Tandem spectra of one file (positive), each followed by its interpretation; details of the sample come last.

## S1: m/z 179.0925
strong (>30%): 137.0822 [C6H9N4+ loss of C2H2O]
medium (5-30%): 179.0927 [C8H11N4O+ (precursor)] 138.0863 95.0608 [C5H7N2+ loss of C3H4N2O]
weak (<5%): 161.0820 120.0558
Assignment: The ion is C8H11N4O+. Confidence 1.00. RT 3 s.

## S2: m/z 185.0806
strong (>30%): 185.0807 [C9H13O4+ (precursor)] 170.0573 [C8H10O4+•] 154.0626 [C8H10O3+•] 153.0545 [C8H9O3+ loss of CH4O] 125.0598 [C7H9O2+ loss of C2H4O2]
medium (5-30%): 155.0359 110.0378 97.1026 88.0220 83.0861 [C6H11+]
Assignment: Ion C9H13O4+, likely [M+H]+ of C9H12O4; structure open. Class: Phenols. Confidence 0.99. RT 3 s.

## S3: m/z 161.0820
strong (>30%): 161.0820 [C8H9N4+ (precursor)] 120.0558 [C6H6N3+ loss of C2H3N] 93.0451 [C5H5N2+ loss of C3H4N2]
medium (5-30%): 134.0712 [C7H8N3+ loss of HCN] 121.0643 [C6H7N3+•] 119.0605 [C7H7N2+ loss of CH2N2] 111.0554 96.0447 95.0608 [C5H7N2+ loss of C3H2N2] 79.0296 [C4H3N2+ loss of C4H6N2]
Assignment: The ion is C8H9N4+. Confidence 0.97. RT 4 s.

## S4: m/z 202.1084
strong (>30%): 179.0927 161.0821 [C8H9N4+ loss of C2H3N]
medium (5-30%): 202.1107 [C10H12N5+ (precursor)] 162.0875
weak (<5%): 120.0568 114.0564
Assignment: The ion is C10H12N5+. Confidence 0.99. RT 4 s.

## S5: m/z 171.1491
strong (>30%): 171.1490 [C9H19N2O+ (precursor)] 89.0714 [C3H9N2O+ loss of C6H10]
medium (5-30%): 139.0407 111.0455 97.1016 [C7H13+ loss of C2H6N2O] 83.0861 [C6H11+ loss of C3H8N2O]
weak (<5%): 107.0865 90.0751 87.0565 81.0711
Assignment: Ion C9H19N2O+, likely [M+H]+ of C9H18N2O; structure open. Confidence 0.91. RT 9 s.
Ranked candidates for C9H18N2O [M+H]+: 3-Cyclohexyl-1,1-dimethylurea, CN(C)C(=O)NC1CCCCC1 25% | 1-Cyclohexyl-3-ethylurea, CCNC(=O)NC1CCCCC1 5% | not listed 70%

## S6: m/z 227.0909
strong (>30%): 177.0542 [C10H9O3+ loss of CH6O2] 167.0702 [C9H11O3+ loss of C2H4O2]
medium (5-30%): 209.0805 [C11H13O4+ loss of H2O] 168.0736 149.0596 [C9H9O2+ loss of C2H6O3] 137.0597 [C8H9O2+ loss of C3H6O3] 121.0649 [C8H9O+] 113.9639
weak (<5%): 159.0440 [C10H7O2+ loss of CH8O3] 131.0492 [C9H7O+ loss of C2H8O4]
Assignment: Ion C11H15O5+, likely [M+H]+ of C11H14O5; structure open. Confidence 0.97. RT 31 s.

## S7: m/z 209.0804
strong (>30%): 177.0545 [C10H9O3+ loss of CH4O] 167.0701 [C9H11O3+ loss of C2H2O] 149.0597 [C9H9O2+ loss of C2H4O2] 121.0650 [C8H9O+ loss of C3H4O3]
medium (5-30%): 209.0838 192.1380 192.0676 181.0883 151.0391 [C8H7O3+ loss of C3H6O] 137.0597 [C8H9O2+ loss of C3H4O2]
Assignment: The ion is C11H13O4+. Confidence 1.00. RT 32 s.

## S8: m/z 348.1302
strong (>30%): 348.1297 [C15H18N5O5+ (precursor)] 303.1083 [C14H15N4O4+ loss of CH3NO] 216.0880 [C10H10N5O+]
medium (5-30%): 304.1111 277.0929 [C12H13N4O4+ loss of C3H5NO] 259.0822 [C12H11N4O3+ loss of C3H7NO2] 214.0609 [C11H8N3O2+] 203.0925 188.0817 [C10H10N3O+] 176.0816 [C9H10N3O+]
Assignment: [M+H]+ of C15H17N5O5: Kinetin Riboside, OCC1OC(n2cnc3c(NCc4ccco4)ncnc32)C(O)C1O, or an isomer much like it. Confidence 0.92. RT 34 s.
Ranked candidates for C15H17N5O5 [M+H]+: Kinetin Riboside, OCC1OC(n2cnc3c(NCc4ccco4)ncnc32)C(O)C1O 49% | CC#Cc1nc(N)c2c(C(N)=O)cn(C3OC(CO)C(O)C3O)c2n1 6% | not listed 45%

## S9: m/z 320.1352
strong (>30%): 141.0546 [C7H9O3+] 109.0287 [C6H5O2+]
medium (5-30%): 195.1226 [C8H19O5+] 145.0494 [C6H9O4+] 142.0579 127.0391 [C6H7O3+] 97.0652 [C6H9O+] 97.0288 [C5H5O2+] 89.0602 [C4H9O2+] 85.0289 [C4H5O2+]
Assignment: Ion C13H22NO8+, likely [M+NH4]+ of C13H18O8; structure open. Class: Organooxygen compounds. Confidence 0.97. RT 34 s.
Ranked candidates for C13H18O8 [M+NH4]+: Methoxybenzenediol + O-Hex, COc1cc(O)ccc1OC1OC(CO)C(O)C(O)C1O 26% | COc1cc(O)cc(OC2OC(CO)C(O)C(O)C2O)c1 13% | Tachioside, COc1cc(OC2OC(CO)C(O)C(O)C2O)ccc1O 12% | COc1ccc(O)c(OC2OC(CO)C(O)C(O)C2O)c1 7% | COc1c(O)cccc1OC1OC(CO)C(O)C(O)C1O 6% | not listed 36%

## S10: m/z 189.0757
strong (>30%): 189.0756 [C8H13O5+ (precursor)] 115.0392 [C5H7O3+ loss of C3H6O2] 87.0446 [C4H7O2+]
medium (5-30%): 171.0650 [C8H11O4+ loss of H2O] 143.0704 [C7H11O3+ loss of CH2O2] 133.0496 [C5H9O4+ loss of C3H4O] 125.0599 [C7H9O2+ loss of CH2O2 + H2O] 99.0445 [C5H7O2+ loss of C3H6O3] 86.0970 81.0705 [C6H9+]
Assignment: The ion is C8H13O5+. Confidence 0.99. RT 37 s.

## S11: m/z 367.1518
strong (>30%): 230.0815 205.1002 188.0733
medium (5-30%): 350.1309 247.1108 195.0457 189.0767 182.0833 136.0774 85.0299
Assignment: Unassigned. RT 39 s.

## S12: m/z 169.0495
strong (>30%): 169.0494 [C8H9O4+ (precursor)] 151.0390 [C8H7O3+ loss of H2O] 141.0909 125.0598 [C7H9O2+ loss of CO2] 124.0759 109.0651 95.0496 [C6H7O+ loss of C2H2O3] 85.0289 [C4H5O2+ loss of C4H4O2] 83.0497 [C5H7O+ loss of C3H2O3] 81.0704 [C6H9+ loss of C2O4]
Assignment: The ion is C8H9O4+. Confidence 1.00. RT 42 s.

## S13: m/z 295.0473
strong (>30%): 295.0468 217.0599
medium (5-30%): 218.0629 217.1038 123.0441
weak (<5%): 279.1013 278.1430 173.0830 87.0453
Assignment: Unassigned. RT 43 s.

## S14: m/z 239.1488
strong (>30%): 195.1226 [C8H19O5+ loss of C2H4O] 133.0859 103.0393 [C4H7O3+] 89.0602 [C4H9O2+]
medium (5-30%): 221.0819 195.0783 181.0475 177.0780 165.0779 95.0497 [C6H7O+]
Assignment: The ion is C10H23O6+. May be an in-source fragment. Confidence 0.97. RT 44 s.

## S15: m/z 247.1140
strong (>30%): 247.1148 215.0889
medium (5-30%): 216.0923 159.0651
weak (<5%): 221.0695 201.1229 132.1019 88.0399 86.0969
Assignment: Not annotated. RT 47 s.

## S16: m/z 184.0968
strong (>30%): 184.0966 [C9H14NO3+ (precursor)] 166.0861 [C9H12NO2+ loss of H2O] 138.0913 [C8H12NO+ loss of CH2O2] 121.0649 [C8H9O+ loss of CH5NO2] 98.0604 [C5H8NO+ loss of C4H6O2] 87.0445 [C4H7O2+ loss of C5H7NO]
medium (5-30%): 125.0598 [C7H9O2+ loss of C2H5NO] 109.0650 [C7H9O+ loss of C2H5NO2] 102.0917 [C5H12NO+ loss of C4H2O2] 85.0289 [C4H5O2+ loss of C5H9NO]
Assignment: The ion is C9H14NO3+. Confidence 1.00. RT 48 s.

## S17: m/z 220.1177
strong (>30%): 185.0808 [C9H13O4+ loss of H2O + NH3]
medium (5-30%): 203.0911 [C9H15O5+ loss of NH3] 186.0844 167.0702 [C9H11O3+ loss of 2 H2O + NH3] 149.0596 [C9H9O2+ loss of H9NO3] 143.0703 [C7H11O3+ loss of C2H7NO2] 139.0753 [C8H11O2+ loss of CH7NO3] 125.0598 [C7H9O2+ loss of C2H9NO3] 121.0650 [C8H9O+ loss of CH9NO4] 86.0969
Assignment: The ion is C9H18NO5+. Confidence 1.00. RT 49 s.

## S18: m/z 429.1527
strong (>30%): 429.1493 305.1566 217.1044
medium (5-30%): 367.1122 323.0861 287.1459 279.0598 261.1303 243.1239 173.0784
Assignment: No confident match or formula. RT 54 s.

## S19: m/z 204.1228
strong (>30%): 187.0963 [C9H15O4+ loss of NH3] 186.1123 [C9H16NO3+ loss of H2O] 169.0858 [C9H13O3+ loss of H2O + NH3] 168.1018 [C9H14NO2+ loss of 2 H2O] 141.0909 [C8H13O2+ loss of CH5NO2] 109.0650 [C7H9O+ loss of C2H9NO3] 81.0704 [C6H9+]
medium (5-30%): 127.0754 [C7H11O2+ loss of C2H7NO2] 123.0806 [C8H11O+ loss of CH7NO3] 99.0808 [C6H11O+]
Assignment: The ion is C9H18NO4+. Confidence 0.99. RT 55 s.

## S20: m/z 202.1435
strong (>30%): 184.1330 [C10H18NO2+ loss of H2O] 87.0445 [C4H7O2+] 86.0605 [C4H8NO+]
medium (5-30%): 202.1435 [C10H20NO3+ (precursor)] 185.1364 169.0857 141.0908 [C8H13O2+ loss of C2H7NO] 123.1168 [C9H15+ loss of CH5NO3] 116.1071 [C6H14NO+ loss of C4H6O2] 81.0704 [C6H9+]
Assignment: Ion C10H20NO3+, likely [M+H]+ of C10H19NO3; structure open. Confidence 0.93. RT 57 s.

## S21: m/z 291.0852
strong (>30%): 139.0389 [C7H7O3+] 123.0442 [C7H7O2+]
medium (5-30%): 207.0649 [C11H11O4+ loss of C4H4O2] 171.1014 165.0545 [C9H9O3+] 147.0439 [C9H7O2+] 140.0423
weak (<5%): 179.0701 [C10H11O3+] 161.0618 124.0490
Assignment: C15H14O6, seen as [M+H]+. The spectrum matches epicatechin, O1c2cc(O)cc(O)c2CC(O)C1c1ccc(O)c(O)c1 (MSI level 2). Alternative with the same formula: 3`,4,4`,5,7-Pentahydroxyflavan (Oc1cc(O)c2c(c1)OC(c1ccc(O)c(O)c1)CC2O). Compound class: Phenylpropanoids and polyketides > Flavonoids. RT 59 s.

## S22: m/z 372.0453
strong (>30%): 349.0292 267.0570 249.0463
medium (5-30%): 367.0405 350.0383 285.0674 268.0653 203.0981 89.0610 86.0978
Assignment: No confident match or formula. RT 61 s.

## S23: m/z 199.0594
strong (>30%): 140.0467 [C7H8O3+•]
medium (5-30%): 181.0493 [C9H9O4+ loss of H2O] 164.0702 155.0701 [C8H11O3+ loss of CO2] 141.0495 123.0442 [C7H7O2+ loss of C2H4O3] 95.0495 [C6H7O+]
weak (<5%): 199.0618 [C9H11O5+ (precursor)] 153.0908 109.0650
Assignment: Tentative: Syringic acid (C9H10O5, [M+H]+), c1(OC)cc(C(=O)O)cc(OC)c1O, or a close isomer. Compound class: Benzenoids > Benzene and substituted derivatives. RT 61 s.

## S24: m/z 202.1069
strong (>30%): 185.0807 [C9H13O4+ loss of NH3] 184.1358 171.0876 167.0703 [C9H11O3+ loss of H2O + NH3] 149.0598 [C9H9O2+ loss of 2 H2O + NH3] 139.0752 [C8H11O2+ loss of CH5NO2] 125.0598 [C7H9O2+ loss of C2H7NO2] 102.0553 99.0444 [C5H7O2+] 86.0605
Assignment: The ion is C9H16NO4+. May be an in-source fragment. Confidence 0.98. RT 62 s.

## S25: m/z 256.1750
strong (>30%): 239.1486 [C10H23O6+ loss of NH3] 133.0859 89.0601 [C4H9O2+]
medium (5-30%): 240.1520 177.1119 [C8H17O4+ loss of C2H9NO2] 151.0963 [C6H15O4+] 134.0892 123.1169 [C9H15+] 90.0634
weak (<5%): 195.1224 [C8H19O5+ loss of C2H7NO]
Assignment: pentaethylene glycol, OCCOCCOCCOCCOCCO; C10H22O6, [M+NH4]+. No standard was run. Class: Organooxygen compounds. Confidence 0.91. RT 62 s.
Ranked candidates for C10H22O6 [M+NH4]+: pentaethylene glycol, OCCOCCOCCOCCOCCO 91% | not listed 9%

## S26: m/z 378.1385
strong (>30%): 199.0599 [C9H11O5+] 155.0701 [C8H11O3+] 140.0467 [C7H8O3+•]
medium (5-30%): 200.0633 181.0494 [C9H9O4+] 180.0865 [C6H14NO5+] 156.0735 123.0441 [C7H7O2+] 95.0495 [C6H7O+] 85.0289 [C4H5O2+]
Assignment: [M+NH4]+ of C15H20O10: Glucosyringic acid, COc1cc(C(=O)O)cc(OC)c1OC1OC(CO)C(O)C(O)C1O, or an isomer much like it. Class: Tannins. Confidence 0.94. RT 62 s.
Ranked candidates for C15H20O10 [M+NH4]+: Glucosyringic acid, COc1cc(C(=O)O)cc(OC)c1OC1OC(CO)C(O)C(O)C1O 40% | Benzoic acid + 1O, 2MeO, O-Hex, COc1cc(C(=O)OC2OC(CO)C(O)C(O)C2O)cc(OC)c1O 12% | not listed 48%

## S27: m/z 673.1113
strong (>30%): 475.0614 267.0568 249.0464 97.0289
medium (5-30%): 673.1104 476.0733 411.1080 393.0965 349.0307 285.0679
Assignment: No annotation. RT 64 s.

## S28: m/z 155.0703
strong (>30%): 140.0467 [C7H8O3+•] 111.0807 [C7H11O+ loss of CO2] 97.0652 [C6H9O+ loss of C2H2O2] 95.0496 [C6H7O+ loss of C2H4O2]
medium (5-30%): 139.0752 114.0915 113.9640 109.0650 [C7H9O+ loss of CH2O2] 95.0860 93.0703 [C7H9+ loss of CH2O3]
Assignment: The ion is C8H11O3+. May be an in-source fragment. Confidence 1.00. Co-elutes with S23, which gives this ion as a fragment: possibly formed in the source. RT 64 s.

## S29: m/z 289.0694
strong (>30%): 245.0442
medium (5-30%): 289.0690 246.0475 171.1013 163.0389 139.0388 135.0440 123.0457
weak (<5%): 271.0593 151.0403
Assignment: Unknown. RT 65 s.

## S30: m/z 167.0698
strong (>30%): 167.0702 [C9H11O3+ (precursor)] 149.0598 [C9H9O2+ loss of H2O] 125.0598 [C7H9O2+ loss of C2H2O] 123.0806 [C8H11O+ loss of CO2] 109.0651 [C7H9O+ loss of C2H2O2] 107.0858 97.0652 [C6H9O+ loss of C3H2O2] 85.0653 [C5H9O+ loss of C4H2O2] 84.9602 81.0704 [C6H9+ loss of C3H2O3]
Assignment: The ion is C9H11O3+. Confidence 1.00. RT 67 s.

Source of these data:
Species: Homo sapiens
MS platform: Q Exactive
Study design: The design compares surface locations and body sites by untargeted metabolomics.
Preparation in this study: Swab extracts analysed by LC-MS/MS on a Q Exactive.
Material: skin swab
Title: MS Human habitat Group 3
